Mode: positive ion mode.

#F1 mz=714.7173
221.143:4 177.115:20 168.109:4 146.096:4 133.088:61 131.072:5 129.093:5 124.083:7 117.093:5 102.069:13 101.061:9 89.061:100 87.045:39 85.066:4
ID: Not annotated. RT = 8.3 min

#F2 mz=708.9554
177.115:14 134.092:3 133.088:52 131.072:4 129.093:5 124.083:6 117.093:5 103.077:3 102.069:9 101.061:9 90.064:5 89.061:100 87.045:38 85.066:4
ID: No confident match or formula. RT = 8.5 min

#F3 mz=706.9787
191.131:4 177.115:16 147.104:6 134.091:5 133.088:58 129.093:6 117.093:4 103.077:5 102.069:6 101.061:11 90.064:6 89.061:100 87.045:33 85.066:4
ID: Not annotated. RT = 8.2 min

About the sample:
Organism: Escherichia coli
Acquired on: Orbitrap ID-X
Study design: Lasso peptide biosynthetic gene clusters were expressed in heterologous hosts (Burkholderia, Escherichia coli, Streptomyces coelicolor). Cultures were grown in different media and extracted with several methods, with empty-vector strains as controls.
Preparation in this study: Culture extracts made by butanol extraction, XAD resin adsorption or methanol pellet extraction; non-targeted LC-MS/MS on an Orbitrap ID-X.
Method: Orbitrap ID-X LC-MS/MS
Medium: M20
Extract: XAD resin
Title: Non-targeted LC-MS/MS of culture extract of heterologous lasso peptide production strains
